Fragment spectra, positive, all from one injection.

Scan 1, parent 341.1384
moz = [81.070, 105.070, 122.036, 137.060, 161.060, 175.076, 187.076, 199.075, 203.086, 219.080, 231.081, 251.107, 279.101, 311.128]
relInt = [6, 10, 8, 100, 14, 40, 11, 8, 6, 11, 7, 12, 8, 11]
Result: Ion formula C20H21O5+; adduct and structure open. Collision energy 27.5.
Peak formulas, by exact mass: m/z 311.128 C19H19O4+; m/z 251.107 C17H15O2+; m/z 231.081 C17H11O+; m/z 203.086 C16H11+; m/z 199.075 C13H11O2+; m/z 187.076 C12H11O2+; m/z 175.076 C11H11O2+; m/z 161.060 C10H9O2+; m/z 137.060 C8H9O2+; m/z 105.070 C8H9+; m/z 81.070 C6H9+

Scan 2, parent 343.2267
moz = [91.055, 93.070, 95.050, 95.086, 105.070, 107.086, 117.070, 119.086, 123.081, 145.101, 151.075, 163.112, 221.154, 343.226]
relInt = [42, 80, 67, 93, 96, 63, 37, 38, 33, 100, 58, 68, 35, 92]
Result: Ion formula C22H31O3+; adduct and structure open. Collision energy 27.5.
Peak formulas, by exact mass: m/z 343.226 C22H31O3+ (precursor); m/z 221.154 C14H21O2+; m/z 163.112 C11H15O+; m/z 151.075 C9H11O2+; m/z 145.101 C11H13+; m/z 123.081 C8H11O+; m/z 119.086 C9H11+; m/z 117.070 C9H9+; m/z 107.086 C8H11+; m/z 105.070 C8H9+; m/z 95.086 C7H11+; m/z 95.050 C6H7O+; m/z 93.070 C7H9+; m/z 91.055 C7H7+

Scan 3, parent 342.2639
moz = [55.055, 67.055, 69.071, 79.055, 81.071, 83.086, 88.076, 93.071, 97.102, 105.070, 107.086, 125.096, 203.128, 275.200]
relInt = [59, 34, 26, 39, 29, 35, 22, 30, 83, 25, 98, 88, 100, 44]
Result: Ion formula C19H36NO4+; adduct and structure open. Collision energy 27.5.
Peak formulas, by exact mass: m/z 275.200 C18H27O2+; m/z 203.128 C10H19O4+; m/z 125.096 C8H13O+; m/z 107.086 C8H11+; m/z 105.070 C8H9+; m/z 97.102 C7H13+; m/z 93.071 C7H9+; m/z 83.086 C6H11+; m/z 81.071 C6H9+; m/z 79.055 C6H7+; m/z 69.071 C5H9+; m/z 67.055 C5H7+; m/z 55.055 C4H7+

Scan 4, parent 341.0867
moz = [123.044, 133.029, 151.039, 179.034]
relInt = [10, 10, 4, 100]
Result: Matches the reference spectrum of Esculin. Formula C15H16O9, ion [M+H]+, structure O=c1ccc2cc(OC3OC(CO)C(O)C(O)C3O)c(O)cc2o1. The isomer Cichoriin (O=c1ccc2cc(O)c(OC3OC(CO)C(O)C(O)C3O)cc2o1) fits about as well. Collision energy 27.5.
Peak formulas, by exact mass: m/z 179.034 C9H7O4+; m/z 151.039 C8H7O3+; m/z 133.029 C8H5O2+; m/z 123.044 C7H7O2+

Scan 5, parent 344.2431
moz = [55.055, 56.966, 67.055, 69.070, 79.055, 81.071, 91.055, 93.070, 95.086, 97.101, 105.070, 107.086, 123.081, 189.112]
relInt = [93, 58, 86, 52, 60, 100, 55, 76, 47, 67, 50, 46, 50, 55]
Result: Ion formula C18H34NO5+; adduct and structure open. Collision energy 27.5.
Peak formulas, by exact mass: m/z 189.112 C9H17O4+; m/z 123.081 C8H11O+; m/z 107.086 C8H11+; m/z 105.070 C8H9+; m/z 97.101 C7H13+; m/z 95.086 C7H11+; m/z 93.070 C7H9+; m/z 91.055 C7H7+; m/z 81.071 C6H9+; m/z 79.055 C6H7+; m/z 69.070 C5H9+; m/z 67.055 C5H7+; m/z 55.055 C4H7+

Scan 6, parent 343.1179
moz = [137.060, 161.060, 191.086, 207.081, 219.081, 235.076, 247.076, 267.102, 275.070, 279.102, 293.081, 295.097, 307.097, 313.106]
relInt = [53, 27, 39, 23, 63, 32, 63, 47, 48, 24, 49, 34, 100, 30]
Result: Formula only (level 4): ion C19H19O6+; adduct uncertain. Collision energy 27.5.
Peak formulas, by exact mass: m/z 307.097 C19H15O4+; m/z 295.097 C18H15O4+; m/z 293.081 C18H13O4+; m/z 279.102 C18H15O3+; m/z 275.070 C18H11O3+; m/z 267.102 C17H15O3+; m/z 247.076 C17H11O2+; m/z 235.076 C16H11O2+; m/z 219.081 C16H11O+; m/z 207.081 C15H11O+; m/z 191.086 C15H11+; m/z 161.060 C10H9O2+; m/z 137.060 C8H9O2+

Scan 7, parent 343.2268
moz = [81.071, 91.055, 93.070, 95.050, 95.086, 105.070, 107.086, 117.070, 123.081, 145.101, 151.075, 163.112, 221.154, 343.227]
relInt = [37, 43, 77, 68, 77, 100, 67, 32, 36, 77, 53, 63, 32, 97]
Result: Ion formula C22H31O3+; adduct and structure open. Collision energy 27.5.
Peak formulas, by exact mass: m/z 343.227 C22H31O3+ (precursor); m/z 221.154 C14H21O2+; m/z 163.112 C11H15O+; m/z 151.075 C9H11O2+; m/z 145.101 C11H13+; m/z 123.081 C8H11O+; m/z 117.070 C9H9+; m/z 107.086 C8H11+; m/z 105.070 C8H9+; m/z 95.086 C7H11+; m/z 95.050 C6H7O+; m/z 93.070 C7H9+; m/z 91.055 C7H7+; m/z 81.071 C6H9+

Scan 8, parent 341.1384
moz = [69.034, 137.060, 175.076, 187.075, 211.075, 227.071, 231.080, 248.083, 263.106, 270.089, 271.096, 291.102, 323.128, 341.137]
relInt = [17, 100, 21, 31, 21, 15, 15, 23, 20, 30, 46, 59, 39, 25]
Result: Ion formula C20H21O5+; adduct and structure open. Collision energy 27.5.
Peak formulas, by exact mass: m/z 341.137 C20H21O5+ (precursor); m/z 323.128 C20H19O4+; m/z 291.102 C19H15O3+; m/z 271.096 C16H15O4+; m/z 270.089 C16H14O4+•; m/z 263.106 C18H15O2+; m/z 248.083 C17H12O2+•; m/z 231.080 C17H11O+; m/z 227.071 C14H11O3+; m/z 211.075 C14H11O2+; m/z 187.075 C12H11O2+; m/z 175.076 C11H11O2+; m/z 137.060 C8H9O2+; m/z 69.034 C4H5O+

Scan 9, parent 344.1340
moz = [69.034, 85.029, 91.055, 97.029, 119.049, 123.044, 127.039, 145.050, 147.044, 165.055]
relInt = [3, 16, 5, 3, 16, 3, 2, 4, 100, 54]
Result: Ion C15H22NO8+, likely [M+NH4]+ of C15H18O8; structure open. Collision energy 27.5.
Chance of each structure for C15H18O8 [M+NH4]+: O=C(O)C=Cc1ccc(OC2OC(CO)C(O)C(O)C2O)cc1 (30%); Coumaroyl Hexoside, O=C(C=Cc1ccc(O)cc1)OC1OC(CO)C(O)C(O)C1O (8%); O=C(O)C=Cc1ccccc1OC1OC(CO)C(O)C(O)C1O (5%); not listed (57%)
Peak formulas, by exact mass: m/z 165.055 C9H9O3+; m/z 147.044 C9H7O2+; m/z 119.049 C8H7O+; m/z 91.055 C7H7+; m/z 85.029 C4H5O2+

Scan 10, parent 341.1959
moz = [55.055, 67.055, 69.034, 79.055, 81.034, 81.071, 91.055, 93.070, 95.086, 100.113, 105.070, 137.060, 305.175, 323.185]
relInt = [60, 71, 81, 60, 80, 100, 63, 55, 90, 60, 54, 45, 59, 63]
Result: Ion formula C18H29O6+; adduct and structure open. Collision energy 27.5.
Peak formulas, by exact mass: m/z 323.185 C18H27O5+; m/z 305.175 C18H25O4+; m/z 137.060 C8H9O2+; m/z 105.070 C8H9+; m/z 95.086 C7H11+; m/z 93.070 C7H9+; m/z 91.055 C7H7+; m/z 81.071 C6H9+; m/z 81.034 C5H5O+; m/z 79.055 C6H7+; m/z 69.034 C4H5O+; m/z 67.055 C5H7+; m/z 55.055 C4H7+

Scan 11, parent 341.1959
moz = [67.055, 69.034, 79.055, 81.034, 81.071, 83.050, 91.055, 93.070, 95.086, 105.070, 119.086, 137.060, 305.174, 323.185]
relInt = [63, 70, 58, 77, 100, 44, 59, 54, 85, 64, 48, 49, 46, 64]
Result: Ion formula C18H29O6+; adduct and structure open. Collision energy 27.5.
Peak formulas, by exact mass: m/z 323.185 C18H27O5+; m/z 137.060 C8H9O2+; m/z 119.086 C9H11+; m/z 105.070 C8H9+; m/z 95.086 C7H11+; m/z 93.070 C7H9+; m/z 91.055 C7H7+; m/z 83.050 C5H7O+; m/z 81.071 C6H9+; m/z 81.034 C5H5O+; m/z 79.055 C6H7+; m/z 69.034 C4H5O+; m/z 67.055 C5H7+

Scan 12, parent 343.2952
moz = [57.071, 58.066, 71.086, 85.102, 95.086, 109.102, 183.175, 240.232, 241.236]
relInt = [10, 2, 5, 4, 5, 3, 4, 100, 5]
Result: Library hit: Lauramidopropyl betaine; C19H38N2O3; [M+H]+; CCCCCCCCCCCC(=O)NCCC[N+](C)(C)CC(=O)[O-]. The spectrum does not place double bonds or branches. Collision energy 27.5.
Peak formulas, by exact mass: m/z 240.232 C15H30NO+; m/z 183.175 C12H23O+; m/z 109.102 C8H13+; m/z 95.086 C7H11+; m/z 85.102 C6H13+; m/z 71.086 C5H11+; m/z 58.066 C3H8N+; m/z 57.071 C4H9+

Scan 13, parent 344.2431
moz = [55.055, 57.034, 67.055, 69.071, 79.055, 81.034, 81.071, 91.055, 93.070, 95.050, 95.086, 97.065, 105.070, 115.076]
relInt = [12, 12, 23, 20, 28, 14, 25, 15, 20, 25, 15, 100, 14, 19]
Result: Ion C18H34NO5+, likely [M+NH4]+ of C18H30O5; structure open. Collision energy 27.5.
Peak formulas, by exact mass: m/z 115.076 C6H11O2+; m/z 105.070 C8H9+; m/z 97.065 C6H9O+; m/z 95.086 C7H11+; m/z 95.050 C6H7O+; m/z 93.070 C7H9+; m/z 91.055 C7H7+; m/z 81.071 C6H9+; m/z 81.034 C5H5O+; m/z 79.055 C6H7+; m/z 69.071 C5H9+; m/z 67.055 C5H7+; m/z 57.034 C3H5O+; m/z 55.055 C4H7+

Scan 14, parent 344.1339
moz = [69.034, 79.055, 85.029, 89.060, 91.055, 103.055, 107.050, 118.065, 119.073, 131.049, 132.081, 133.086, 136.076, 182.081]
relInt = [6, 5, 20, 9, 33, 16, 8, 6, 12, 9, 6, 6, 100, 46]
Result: Ion formula C15H22NO8+; adduct and structure open. Collision energy 27.5.
Peak formulas, by exact mass: m/z 182.081 C9H12NO3+; m/z 136.076 C8H10NO+; m/z 133.086 C6H13O3+; m/z 132.081 C9H10N+; m/z 131.049 C9H7O+; m/z 119.073 C8H9N+•; m/z 118.065 C8H8N+; m/z 107.050 C7H7O+; m/z 103.055 C8H7+; m/z 91.055 C7H7+; m/z 89.060 C4H9O2+; m/z 85.029 C4H5O2+; m/z 79.055 C6H7+; m/z 69.034 C4H5O+

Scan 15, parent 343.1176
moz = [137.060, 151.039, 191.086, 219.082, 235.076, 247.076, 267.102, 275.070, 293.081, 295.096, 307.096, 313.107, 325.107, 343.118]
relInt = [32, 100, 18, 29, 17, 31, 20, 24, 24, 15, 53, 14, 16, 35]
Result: Ion formula C19H19O6+; adduct and structure open. Collision energy 27.5.
Peak formulas, by exact mass: m/z 343.118 C19H19O6+ (precursor); m/z 325.107 C19H17O5+; m/z 313.107 C18H17O5+; m/z 307.096 C19H15O4+; m/z 295.096 C18H15O4+; m/z 293.081 C18H13O4+; m/z 275.070 C18H11O3+; m/z 267.102 C17H15O3+; m/z 247.076 C17H11O2+; m/z 235.076 C16H11O2+; m/z 219.082 C16H11O+; m/z 191.086 C15H11+; m/z 151.039 C8H7O3+; m/z 137.060 C8H9O2+

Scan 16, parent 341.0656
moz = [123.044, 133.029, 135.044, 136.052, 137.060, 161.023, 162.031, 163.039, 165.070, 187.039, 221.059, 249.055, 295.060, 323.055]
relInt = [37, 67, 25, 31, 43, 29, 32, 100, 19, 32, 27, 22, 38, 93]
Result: Precursor ion composition C18H13O7+; no structure assigned. Collision energy 27.5.
Peak formulas, by exact mass: m/z 323.055 C18H11O6+; m/z 295.060 C17H11O5+; m/z 249.055 C16H9O3+; m/z 221.059 C15H9O2+; m/z 187.039 C11H7O3+; m/z 165.070 C13H9+; m/z 163.039 C9H7O3+; m/z 162.031 C9H6O3+•; m/z 161.023 C9H5O3+; m/z 136.052 C8H8O2+•; m/z 135.044 C8H7O2+; m/z 133.029 C8H5O2+; m/z 123.044 C7H7O2+

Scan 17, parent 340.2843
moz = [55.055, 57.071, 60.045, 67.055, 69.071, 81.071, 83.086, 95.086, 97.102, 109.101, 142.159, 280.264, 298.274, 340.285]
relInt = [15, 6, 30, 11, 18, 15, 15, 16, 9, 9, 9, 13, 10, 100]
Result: Ion formula C20H38NO3+; adduct and structure open. Collision energy 27.5.
Peak formulas, by exact mass: m/z 340.285 C20H38NO3+ (precursor); m/z 298.274 C18H36NO2+; m/z 280.264 C18H34NO+; m/z 142.159 C9H20N+; m/z 109.101 C8H13+; m/z 97.102 C7H13+; m/z 95.086 C7H11+; m/z 83.086 C6H11+; m/z 81.071 C6H9+; m/z 69.071 C5H9+; m/z 67.055 C5H7+; m/z 60.045 C2H6NO+; m/z 57.071 C4H9+; m/z 55.055 C4H7+

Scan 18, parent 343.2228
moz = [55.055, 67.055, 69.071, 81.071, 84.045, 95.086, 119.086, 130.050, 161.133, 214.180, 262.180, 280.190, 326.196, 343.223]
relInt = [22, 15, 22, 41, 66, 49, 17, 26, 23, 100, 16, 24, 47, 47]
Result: Ion C17H31N2O5+, likely [M+H]+ of C17H30N2O5; structure open. Collision energy 27.5.
Peak formulas, by exact mass: m/z 343.223 C17H31N2O5+ (precursor); m/z 326.196 C17H28NO5+; m/z 280.190 C16H26NO3+; m/z 262.180 C16H24NO2+; m/z 214.180 C12H24NO2+; m/z 161.133 C12H17+; m/z 130.050 C5H8NO3+; m/z 119.086 C9H11+; m/z 95.086 C7H11+; m/z 84.045 C4H6NO+; m/z 81.071 C6H9+; m/z 69.071 C5H9+; m/z 67.055 C5H7+; m/z 55.055 C4H7+

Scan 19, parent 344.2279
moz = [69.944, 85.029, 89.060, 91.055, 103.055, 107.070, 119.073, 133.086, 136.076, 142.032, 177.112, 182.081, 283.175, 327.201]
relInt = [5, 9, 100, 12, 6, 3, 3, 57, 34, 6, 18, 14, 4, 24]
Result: Ion formula C14H34NO8+; adduct and structure open. Collision energy 27.5.
Peak formulas, by exact mass: m/z 327.201 C14H31O8+; m/z 182.081 C9H12NO3+; m/z 177.112 C8H17O4+; m/z 133.086 C6H13O3+; m/z 103.055 C8H7+; m/z 91.055 C7H7+; m/z 89.060 C4H9O2+; m/z 85.029 C4H5O2+

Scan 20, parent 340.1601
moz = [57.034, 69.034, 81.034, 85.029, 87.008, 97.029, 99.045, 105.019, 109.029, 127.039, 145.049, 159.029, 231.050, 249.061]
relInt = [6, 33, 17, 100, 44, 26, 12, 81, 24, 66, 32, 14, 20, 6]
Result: Ion C13H26NO9+, likely [M+NH4]+ of C13H22O9; structure open. Collision energy 27.5.
Chance of each structure for C13H22O9 [M+NH4]+: CCCCOC1OC(COC(=O)CC(=O)O)C(O)C(O)C1O (in silico) (11%); CC(C)COC1OC(COC(=O)CC(=O)O)C(O)C(O)C1O (in silico) (3%); not listed (86%)
Peak formulas, by exact mass: m/z 159.029 C6H7O5+; m/z 145.049 C6H9O4+; m/z 127.039 C6H7O3+; m/z 109.029 C6H5O2+; m/z 105.019 C3H5O4+; m/z 99.045 C5H7O2+; m/z 97.029 C5H5O2+; m/z 87.008 C3H3O3+; m/z 85.029 C4H5O2+; m/z 81.034 C5H5O+; m/z 69.034 C4H5O+; m/z 57.034 C3H5O+

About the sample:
Source given for the study: Taraxacum mongolicum
MS platform: Q Exactive
Data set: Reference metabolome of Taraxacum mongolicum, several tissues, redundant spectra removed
